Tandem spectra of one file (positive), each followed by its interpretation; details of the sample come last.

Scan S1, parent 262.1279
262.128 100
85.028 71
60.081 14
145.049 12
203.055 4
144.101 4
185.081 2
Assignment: Lipid: CAR 4:1;O2 (C11H19NO6, [M+H]+). Retention 431 s.
Fragment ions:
- m/z 262.128 C11H20NO6+ (precursor)
- m/z 203.055 C8H11O6+ loss of C3H9N
- m/z 145.049 C6H9O4+
- m/z 144.101 C7H14NO2+
- m/z 85.028 C4H5O2+
- m/z 60.081 C3H10N+

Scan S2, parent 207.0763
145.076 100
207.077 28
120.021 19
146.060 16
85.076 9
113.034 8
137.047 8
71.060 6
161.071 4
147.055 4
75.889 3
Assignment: Likely formula C10H10N2O3 ([M+H]+, ion C10H11N2O3+). Confidence 0.85. Retention 432 s.
Fragment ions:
- m/z 207.077 C10H11N2O3+ (precursor)
- m/z 161.071 C9H9N2O+ loss of CH2O2
- m/z 147.055 C8H7N2O+ loss of C2H4O2
- m/z 146.060 C9H8NO+ loss of CH3NO2
- m/z 145.076 C9H9N2+ loss of CH2O3
- m/z 120.021 C7H4O2+•
- m/z 113.034 C4H5N2O2+ loss of C6H6O
- m/z 71.060 C3H7N2+

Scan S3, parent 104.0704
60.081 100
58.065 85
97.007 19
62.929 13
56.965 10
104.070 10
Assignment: Likely formula C4H9NO2 ([M+H]+, ion C4H10NO2+). Confidence 0.98. Retention 434 s.
Structure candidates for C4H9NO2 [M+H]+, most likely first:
- N-Ethylglycine, CCNCC(=O)O: 0.34
- Dimethylglycine, CN(C)CC(=O)O: 0.11
- 2-aminobutyric acid, CCC(N)C(=O)O: 0.06
- Methyl L-alaninate, COC(=O)C(C)N: 0.05
- other: 0.44
Fragment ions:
- m/z 104.070 C4H10NO2+ (precursor)
- m/z 60.081 C3H10N+ loss of CO2
- m/z 58.065 C3H8N+ loss of CH2O2

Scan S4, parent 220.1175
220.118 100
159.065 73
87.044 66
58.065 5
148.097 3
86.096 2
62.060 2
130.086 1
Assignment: The ion is C9H18NO5+. Confidence 0.99. Retention 437 s.
Fragment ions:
- m/z 220.118 C9H18NO5+ (precursor)
- m/z 159.065 C7H11O4+ loss of C2H7NO
- m/z 87.044 C4H7O2+
- m/z 58.065 C3H8N+

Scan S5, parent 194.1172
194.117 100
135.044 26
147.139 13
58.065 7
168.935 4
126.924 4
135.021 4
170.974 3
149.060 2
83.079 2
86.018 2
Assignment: Likely formula C11H15NO2 ([M+H]+, ion C11H16NO2+). Confidence 0.94. Retention 438 s.
Structure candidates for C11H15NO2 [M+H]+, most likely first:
- 1,3-Benzodioxolylbutanamine, CCC(N)Cc1ccc2c(c1)OCO2: 0.10
- CNC(C)Cc1cccc(C(=O)O)c1 (in silico): 0.05
- other: 0.85
Fragment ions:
- m/z 194.117 C11H16NO2+ (precursor)
- m/z 149.060 C9H9O2+ loss of C2H7N
- m/z 135.044 C8H7O2+ loss of C3H9N
- m/z 58.065 C3H8N+

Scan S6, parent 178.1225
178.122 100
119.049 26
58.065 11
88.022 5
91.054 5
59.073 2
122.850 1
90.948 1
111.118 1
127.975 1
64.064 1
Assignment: The ion is C11H16NO+. Confidence 1.00. Retention 439 s.
Structure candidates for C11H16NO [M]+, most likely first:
- (3-formylphenyl)methyl-trimethylazanium, C[N+](C)(C)Cc1cccc(C=O)c1: 0.34
- (2-formylphenyl)methyl-trimethylazanium, C[N+](C)(C)Cc1ccccc1C=O: 0.27
- trimethyl(phenacyl)azanium, C[N+](C)(C)CC(=O)c1ccccc1: 0.16
- (4-formylphenyl)methyl-trimethylazanium, C[N+](C)(C)Cc1ccc(C=O)cc1: 0.04
- other: 0.19
Fragment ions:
- m/z 178.122 C11H16NO+ (precursor)
- m/z 119.049 C8H7O+ loss of C3H9N
- m/z 91.054 C7H7+ loss of C4H9NO
- m/z 58.065 C3H8N+

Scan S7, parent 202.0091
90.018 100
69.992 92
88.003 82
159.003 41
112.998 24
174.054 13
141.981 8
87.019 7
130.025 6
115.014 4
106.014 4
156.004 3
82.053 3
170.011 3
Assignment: The ion is C5H4N3O6+. Confidence 0.99. Retention 440 s.
Fragment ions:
- m/z 159.003 C4H3N2O5+ loss of HNCO
- m/z 130.025 C3H4N3O3+ loss of C2O3
- m/z 115.014 C3H3N2O3+ loss of C2HNO3
- m/z 112.998 C3HN2O3+ loss of C2H3NO3
- m/z 90.018 C2H4NO3+
- m/z 88.003 C2H2NO3+
- m/z 87.019 C2H3N2O2+
- m/z 69.992 C2NO2+

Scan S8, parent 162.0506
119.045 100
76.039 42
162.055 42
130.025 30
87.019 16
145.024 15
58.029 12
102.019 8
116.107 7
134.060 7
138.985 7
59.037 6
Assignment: Likely formula C4H7N3O4 ([M+H]+, ion C4H8N3O4+). Likely class: Carboxylic acids and derivatives. Confidence 0.92. Retention 445 s.
Structure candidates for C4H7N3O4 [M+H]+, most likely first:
- methyl N-(carbamoylcarbamoyl)carbamate, COC(=O)NC(=O)NC(N)=O: 0.24
- 2-(carbamoylcarbamoylamino)acetic acid, NC(=O)NC(=O)NCC(=O)O: 0.04
- other: 0.72
Fragment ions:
- m/z 145.024 C4H5N2O4+ loss of NH3
- m/z 130.025 C3H4N3O3+ loss of CH4O
- m/z 119.045 C3H7N2O3+ loss of HNCO
- m/z 102.019 C3H4NO3+ loss of CH4N2O
- m/z 87.019 C2H3N2O2+ loss of C2H5NO2
- m/z 76.039 C2H6NO2+ loss of C2H2N2O2
- m/z 58.029 C2H4NO+

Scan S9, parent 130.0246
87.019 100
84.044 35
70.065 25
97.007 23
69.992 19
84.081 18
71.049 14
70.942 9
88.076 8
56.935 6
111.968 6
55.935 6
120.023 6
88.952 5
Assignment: Likely formula C3H3N3O3 ([M+H]+, ion C3H4N3O3+). Likely class: Triazines. Confidence 0.97. Retention 447 s.
Structure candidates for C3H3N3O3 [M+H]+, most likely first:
- Cyanuric acid, Oc1nc(O)nc(O)n1: 0.21
- other: 0.79
Fragment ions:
- m/z 87.019 C2H3N2O2+ loss of HNCO
- m/z 69.992 C2NO2+ loss of CH4N2O

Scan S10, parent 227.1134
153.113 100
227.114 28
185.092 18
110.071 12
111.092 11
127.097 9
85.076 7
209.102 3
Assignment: Likely formula C9H14N4O3 ([M+H]+, ion C9H15N4O3+). Confidence 0.93. Retention 448 s.
Fragment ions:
- m/z 227.114 C9H15N4O3+ (precursor)
- m/z 185.092 C8H13N2O3+ loss of CH2N2
- m/z 153.113 C7H13N4+ loss of C2H2O3
- m/z 127.097 C5H11N4+
- m/z 111.092 C6H11N2+
- m/z 110.071 C5H8N3+
- m/z 85.076 C4H9N2+

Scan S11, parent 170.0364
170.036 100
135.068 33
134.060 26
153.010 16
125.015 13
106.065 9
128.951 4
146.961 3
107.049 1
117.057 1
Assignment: The ion is C8H9ClNO+. Possibly formed in the source. Confidence 1.00. Retention 448 s.
Fragment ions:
- m/z 170.036 C8H9ClNO+ (precursor)
- m/z 153.010 C8H6ClO+ loss of NH3
- m/z 135.068 C8H9NO+•
- m/z 134.060 C8H8NO+ loss of HCl
- m/z 125.015 C7H6Cl+ loss of CH3NO
- m/z 106.065 C7H8N+ loss of CHClO

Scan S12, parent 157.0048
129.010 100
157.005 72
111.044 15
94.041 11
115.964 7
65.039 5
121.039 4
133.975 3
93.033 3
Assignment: Likely formula C7H5ClO2 ([M+H]+, ion C7H6ClO2+). Confidence 0.97. Retention 448 s.
Fragment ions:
- m/z 157.005 C7H6ClO2+ (precursor)
- m/z 129.010 C6H6ClO+ loss of CO
- m/z 94.041 C6H6O+•
- m/z 65.039 C5H5+ loss of C2HClO2

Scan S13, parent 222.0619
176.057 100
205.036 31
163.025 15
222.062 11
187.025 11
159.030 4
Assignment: Formula C8H7N5O3 ([M+H]+), rings plus double bonds: 8. No structure assigned. Retention 448 s.
Fragment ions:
- m/z 222.062 C8H8N5O3+ (precursor)
- m/z 205.036 C8H5N4O3+ loss of NH3
- m/z 176.057 C7H6N5O+ loss of CH2O2

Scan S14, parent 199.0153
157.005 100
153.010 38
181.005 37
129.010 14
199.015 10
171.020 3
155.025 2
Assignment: The ion is C9H8ClO3+. Confidence 1.00. Retention 449 s.
Fragment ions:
- m/z 199.015 C9H8ClO3+ (precursor)
- m/z 181.005 C9H6ClO2+ loss of H2O
- m/z 157.005 C7H6ClO2+ loss of C2H2O
- m/z 153.010 C8H6ClO+ loss of CH2O2
- m/z 129.010 C6H6ClO+ loss of C3H2O2

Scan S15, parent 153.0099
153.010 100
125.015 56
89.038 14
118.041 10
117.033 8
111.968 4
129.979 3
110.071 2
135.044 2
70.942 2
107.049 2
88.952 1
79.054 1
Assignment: The ion is C8H6ClO+. Confidence 0.99. Retention 449 s.
Structure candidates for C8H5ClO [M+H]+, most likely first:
- 2-chloro-5-ethynylphenol, C#Cc1ccc(Cl)c(O)c1: 0.05
- 5-chloro-1-benzofuran, Clc1ccc2occc2c1: 0.05
- other: 0.90
Fragment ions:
- m/z 153.010 C8H6ClO+ (precursor)
- m/z 125.015 C7H6Cl+ loss of CO
- m/z 118.041 C8H6O+•
- m/z 117.033 C8H5O+ loss of HCl
- m/z 89.038 C7H5+ loss of CHClO

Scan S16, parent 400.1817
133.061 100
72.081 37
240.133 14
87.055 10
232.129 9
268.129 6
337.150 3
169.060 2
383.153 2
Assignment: Likely formula C16H25N5O7 ([M+H]+, ion C16H26N5O7+). Likely class: Polypeptides. Confidence 0.95. Retention 452 s.
Fragment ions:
- m/z 268.129 C12H18N3O4+
- m/z 240.133 C11H18N3O3+
- m/z 232.129 C9H18N3O4+
- m/z 133.061 C4H9N2O3+
- m/z 87.055 C3H7N2O+
- m/z 72.081 C4H10N+

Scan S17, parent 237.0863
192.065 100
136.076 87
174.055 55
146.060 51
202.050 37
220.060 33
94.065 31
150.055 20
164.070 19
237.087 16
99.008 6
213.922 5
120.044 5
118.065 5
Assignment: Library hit: Formylkynurenine; C11H12N2O4; [M+H]+; NC(CC(=O)c1ccccc1NC=O)C(=O)O. Compound class: Organooxygen compounds. Retention 452 s.
Fragment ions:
- m/z 237.087 C11H13N2O4+ (precursor)
- m/z 220.060 C11H10NO4+ loss of NH3
- m/z 202.050 C11H8NO3+ loss of H2O + NH3
- m/z 192.065 C10H10NO3+ loss of CH3NO
- m/z 174.055 C10H8NO2+ loss of CH5NO2
- m/z 164.070 C9H10NO2+ (*CC(=O)c1ccccc1NC=O)
- m/z 150.055 C8H8NO2+ (*C(=O)c1ccccc1NC=O)
- m/z 146.060 C9H8NO+ loss of C2H5NO3
- m/z 136.076 C8H10NO+
- m/z 120.044 C7H6NO+ (*c1ccccc1NC=O)
- m/z 118.065 C8H8N+
- m/z 99.008 C4H3O3+
- m/z 94.065 C6H8N+

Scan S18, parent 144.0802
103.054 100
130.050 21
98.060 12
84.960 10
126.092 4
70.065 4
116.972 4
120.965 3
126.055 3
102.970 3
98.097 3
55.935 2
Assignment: The ion is C10H10N+. Confidence 0.94. Retention 452 s.
Fragment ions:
- m/z 103.054 C8H7+ loss of C2H3N

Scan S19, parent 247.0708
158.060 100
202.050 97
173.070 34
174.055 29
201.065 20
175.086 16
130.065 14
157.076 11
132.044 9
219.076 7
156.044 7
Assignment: Likely formula C12H10N2O4 ([M+H]+, ion C12H11N2O4+). Confidence 0.85. Retention 454 s.
Structure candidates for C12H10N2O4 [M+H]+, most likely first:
- O=C1NC2(C(=O)O)CCC(=O)N2c2ccccc21: 0.15
- other: 0.85
Fragment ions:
- m/z 219.076 C11H11N2O3+ loss of CO
- m/z 202.050 C11H8NO3+ loss of CH3NO
- m/z 201.065 C11H9N2O2+ loss of CH2O2
- m/z 175.086 C10H11N2O+ loss of C2O3
- m/z 174.055 C10H8NO2+ loss of C2H3NO2
- m/z 173.070 C10H9N2O+ loss of C2H2O3
- m/z 158.060 C10H8NO+ loss of C2H3NO3
- m/z 157.076 C10H9N2+ loss of C2H2O4
- m/z 156.044 C10H6NO+ loss of C2H5NO3
- m/z 132.044 C8H6NO+
- m/z 130.065 C9H8N+

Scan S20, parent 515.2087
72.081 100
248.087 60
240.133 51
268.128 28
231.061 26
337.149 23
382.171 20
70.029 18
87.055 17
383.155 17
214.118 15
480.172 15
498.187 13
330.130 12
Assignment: Likely formula C20H30N6O10 ([M+H]+, ion C20H31N6O10+). Likely class: Polypeptides. Confidence 0.97. Retention 458 s.
Structure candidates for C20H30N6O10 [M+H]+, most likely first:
- CC(C)C(NC(=O)CNC(=O)C1CCC(=O)N1)C(=O)NC(CC(N)=O)C(=O)NC(CC(=O)O)C(=O)O (in silico): 0.17
- other: 0.83
Fragment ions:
- m/z 480.172 C20H26N5O9+ loss of H2O + NH3
- m/z 383.155 C16H23N4O7+
- m/z 330.130 C13H20N3O7+
- m/z 268.128 C12H18N3O4+
- m/z 248.087 C8H14N3O6+
- m/z 240.133 C11H18N3O3+
- m/z 231.061 C8H11N2O6+
- m/z 214.118 C9H16N3O3+
- m/z 87.055 C3H7N2O+
- m/z 72.081 C4H10N+
- m/z 70.029 C3H4NO+

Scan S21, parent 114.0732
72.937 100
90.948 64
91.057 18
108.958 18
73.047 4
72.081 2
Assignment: Not annotated. Retention 460 s.

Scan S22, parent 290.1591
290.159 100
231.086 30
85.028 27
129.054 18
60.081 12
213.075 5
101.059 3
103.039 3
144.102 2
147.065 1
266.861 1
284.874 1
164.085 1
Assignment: Level 3: CAR 6:1;O2 | C13H23NO6 | [M+H]+. The places of the oxygens and of any double bond are not determined. Retention 461 s.
Fragment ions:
- m/z 290.159 C13H24NO6+ (precursor)
- m/z 231.086 C10H15O6+ loss of C3H9N
- m/z 213.075 C10H13O5+ loss of C3H11NO
- m/z 144.102 C7H14NO2+
- m/z 129.054 C6H9O3+
- m/z 103.039 C4H7O3+
- m/z 101.059 C5H9O2+
- m/z 85.028 C4H5O2+
- m/z 60.081 C3H10N+

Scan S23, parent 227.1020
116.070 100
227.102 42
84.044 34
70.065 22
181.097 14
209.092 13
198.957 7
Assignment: Level 2: PyroGlu-Pro | C10H14N2O4 | [M+H]+ | O=C1CCC(C(=O)N2CCCC2C(=O)O)N1. Belongs to Organic acids and derivatives / Carboxylic acids and derivatives. Retention 463 s.
Fragment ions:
- m/z 227.102 C10H15N2O4+ (precursor)
- m/z 209.092 C10H13N2O3+ loss of H2O
- m/z 181.097 C9H13N2O2+ loss of CH2O2
- m/z 116.070 C5H10NO2+
- m/z 84.044 C4H6NO+ (*C1CCC(=O)N1)
- m/z 70.065 C4H8N+ pyrrolinium (proline/pyrrolidine immonium)

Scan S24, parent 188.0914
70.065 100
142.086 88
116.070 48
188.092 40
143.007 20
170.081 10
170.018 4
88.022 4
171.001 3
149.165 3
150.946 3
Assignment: Likely formula C8H13NO4 ([M+H]+, ion C8H14NO4+). Likely class: Carboxylic acids and derivatives. Confidence 0.96. Retention 464 s.
Structure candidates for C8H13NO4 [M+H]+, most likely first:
- 3-hydroxypropionyl proline, O=C(O)C1CCCN1C(=O)CCO (in silico): 0.12
- other: 0.88
Fragment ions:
- m/z 188.092 C8H14NO4+ (precursor)
- m/z 170.081 C8H12NO3+ loss of H2O
- m/z 142.086 C7H12NO2+ loss of CH2O2
- m/z 116.070 C5H10NO2+ loss of C3H4O2
- m/z 70.065 C4H8N+

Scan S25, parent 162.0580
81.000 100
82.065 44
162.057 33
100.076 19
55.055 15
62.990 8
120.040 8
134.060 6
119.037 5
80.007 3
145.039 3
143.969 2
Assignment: The ion is C6H12NO2S+. Likely class: Sulfonyls. Confidence 1.00. Retention 464 s.
Fragment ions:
- m/z 162.057 C6H12NO2S+ (precursor)
- m/z 100.076 C5H10NO+ loss of CH2OS
- m/z 82.065 C5H8N+ loss of CH4O2S
- m/z 81.000 CH5O2S+ loss of C5H7N
- m/z 62.990 CH3OS+ loss of C5H9NO
- m/z 55.055 C4H7+

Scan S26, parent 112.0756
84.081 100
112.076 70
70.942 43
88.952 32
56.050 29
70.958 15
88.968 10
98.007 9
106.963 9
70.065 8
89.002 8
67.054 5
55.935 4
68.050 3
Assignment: The ion is C6H10NO+. Confidence 1.00. Retention 465 s.
Structure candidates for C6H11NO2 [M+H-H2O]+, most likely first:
- Pipecolic acid, O=C(O)C1CCCCN1: 0.09
- 4-iminohexanoic acid, CCC(=N)CCC(=O)O: 0.04
- other: 0.87
Fragment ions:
- m/z 112.076 C6H10NO+ (precursor)
- m/z 84.081 C5H10N+ loss of CO
- m/z 70.065 C4H8N+ loss of C2H2O
- m/z 67.054 C5H7+ loss of CH3NO
- m/z 56.050 C3H6N+ loss of C3H4O

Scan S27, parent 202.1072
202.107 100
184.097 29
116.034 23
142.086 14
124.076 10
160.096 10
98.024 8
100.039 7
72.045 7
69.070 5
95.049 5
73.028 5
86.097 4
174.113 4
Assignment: The ion is C9H16NO4+. Likely class: Organooxygen compounds. Confidence 1.00. Retention 465 s.
Fragment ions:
- m/z 202.107 C9H16NO4+ (precursor)
- m/z 184.097 C9H14NO3+ loss of H2O
- m/z 174.113 C8H16NO3+ loss of CO
- m/z 160.096 C7H14NO3+ loss of C2H2O
- m/z 142.086 C7H12NO2+ loss of C2H4O2
- m/z 124.076 C7H10NO+ loss of C2H6O3
- m/z 116.034 C4H6NO3+ loss of C5H10O
- m/z 100.039 C4H6NO2+
- m/z 98.024 C4H4NO2+
- m/z 95.049 C6H7O+
- m/z 86.097 C5H12N+
- m/z 73.028 C3H5O2+
- m/z 72.045 C3H6NO+
- m/z 69.070 C5H9+

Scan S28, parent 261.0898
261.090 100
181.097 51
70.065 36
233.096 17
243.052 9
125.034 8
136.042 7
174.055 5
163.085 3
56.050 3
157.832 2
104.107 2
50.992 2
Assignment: Likely formula C10H16N2O4S ([M+H]+, ion C10H17N2O4S+). Likely class: Carboxylic acids and derivatives. Confidence 0.86. Retention 467 s.
Structure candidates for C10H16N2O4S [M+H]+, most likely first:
- CS(=O)(=O)CCC1NC(=O)C2CCCN2C1=O (in silico): 0.20
- other: 0.80
Fragment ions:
- m/z 261.090 C10H17N2O4S+ (precursor)
- m/z 233.096 C9H17N2O3S+ loss of CO
- m/z 181.097 C9H13N2O2+ loss of CH4O2S
- m/z 174.055 C10H8NO2+ loss of H9NO2S
- m/z 163.085 C9H11N2O+ loss of CH6O3S
- m/z 136.042 C4H10NO2S+
- m/z 125.034 C5H5N2O2+
- m/z 104.107 C5H14NO+
- m/z 70.065 C4H8N+
- m/z 56.050 C3H6N+

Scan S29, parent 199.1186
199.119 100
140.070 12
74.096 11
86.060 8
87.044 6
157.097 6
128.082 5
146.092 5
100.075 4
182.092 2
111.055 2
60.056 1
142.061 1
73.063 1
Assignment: Likely formula C8H14N4O2 ([M+H]+, ion C8H15N4O2+). Confidence 0.71. Retention 469 s.
Fragment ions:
- m/z 199.119 C8H15N4O2+ (precursor)
- m/z 182.092 C8H12N3O2+ loss of NH3
- m/z 157.097 C7H13N2O2+ loss of CH2N2
- m/z 146.092 C5H12N3O2+ loss of C3H3N
- m/z 142.061 C5H8N3O2+ loss of C3H7N
- m/z 140.070 C7H10NO2+ loss of CH5N3
- m/z 128.082 C5H10N3O+ loss of C3H5NO
- m/z 111.055 C5H7N2O+ loss of C3H8N2O
- m/z 100.075 C5H10NO+ loss of C3H5N3O
- m/z 87.044 C4H7O2+
- m/z 86.060 C4H8NO+
- m/z 74.096 C4H12N+

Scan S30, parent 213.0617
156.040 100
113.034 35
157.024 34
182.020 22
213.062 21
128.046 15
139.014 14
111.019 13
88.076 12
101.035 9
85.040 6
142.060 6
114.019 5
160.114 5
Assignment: Likely formula C7H8N4O4 ([M+H]+, ion C7H9N4O4+). Confidence 0.98. Retention 471 s.
Fragment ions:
- m/z 213.062 C7H9N4O4+ (precursor)
- m/z 182.020 C6H4N3O4+ loss of CH5N
- m/z 157.024 C5H5N2O4+ loss of C2H4N2
- m/z 156.040 C5H6N3O3+ loss of C2H3NO
- m/z 142.060 C5H8N3O2+ loss of C2HNO2
- m/z 139.014 C5H3N2O3+ loss of C2H6N2O
- m/z 128.046 C4H6N3O2+ loss of C3H3NO2
- m/z 114.019 C4H4NO3+ loss of C3H5N3O
- m/z 113.034 C4H5N2O2+
- m/z 111.019 C4H3N2O2+
- m/z 101.035 C3H5N2O2+
- m/z 85.040 C3H5N2O+

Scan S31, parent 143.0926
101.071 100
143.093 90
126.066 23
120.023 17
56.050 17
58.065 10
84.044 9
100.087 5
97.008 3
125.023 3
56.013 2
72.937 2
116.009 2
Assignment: Tentative composition C5H11N4O+. Confidence 0.81. Retention 484 s.
Fragment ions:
- m/z 143.093 C5H11N4O+ (precursor)
- m/z 126.066 C5H8N3O+ loss of NH3
- m/z 101.071 C4H9N2O+ loss of CH2N2
- m/z 100.087 C4H10N3+ loss of HNCO
- m/z 84.044 C4H6NO+ loss of CH5N3
- m/z 58.065 C3H8N+ loss of C2H3N3O
- m/z 56.050 C3H6N+ loss of C2H5N3O

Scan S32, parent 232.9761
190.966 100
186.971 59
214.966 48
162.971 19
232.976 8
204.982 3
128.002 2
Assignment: Likely formula C9H6Cl2O3 ([M+H]+, ion C9H7Cl2O3+). Confidence 0.96. Retention 488 s.
Structure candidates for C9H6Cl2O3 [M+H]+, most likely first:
- (2,4-dichlorophenyl) 2-oxopropanoate, CC(=O)C(=O)Oc1ccc(Cl)cc1Cl: 0.21
- (2,4-dichloro-6-formylphenyl) acetate, CC(=O)Oc1c(Cl)cc(Cl)cc1C=O: 0.04
- other: 0.75
Fragment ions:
- m/z 232.976 C9H7Cl2O3+ (precursor)
- m/z 214.966 C9H5Cl2O2+ loss of H2O
- m/z 190.966 C7H5Cl2O2+ loss of C2H2O
- m/z 186.971 C8H5Cl2O+ loss of CH2O2
- m/z 162.971 C6H5Cl2O+ loss of C3H2O2

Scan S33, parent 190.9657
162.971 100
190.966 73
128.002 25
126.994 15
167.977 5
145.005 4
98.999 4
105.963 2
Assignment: The ion is C7H5Cl2O2+. Confidence 1.00. Retention 488 s.
Fragment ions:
- m/z 190.966 C7H5Cl2O2+ (precursor)
- m/z 162.971 C6H5Cl2O+ loss of CO
- m/z 128.002 C6H5ClO+•
- m/z 126.994 C6H4ClO+ loss of CHClO

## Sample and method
Sample origin: Homo sapiens
Method: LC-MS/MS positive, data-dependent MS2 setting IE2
Material: serum
Data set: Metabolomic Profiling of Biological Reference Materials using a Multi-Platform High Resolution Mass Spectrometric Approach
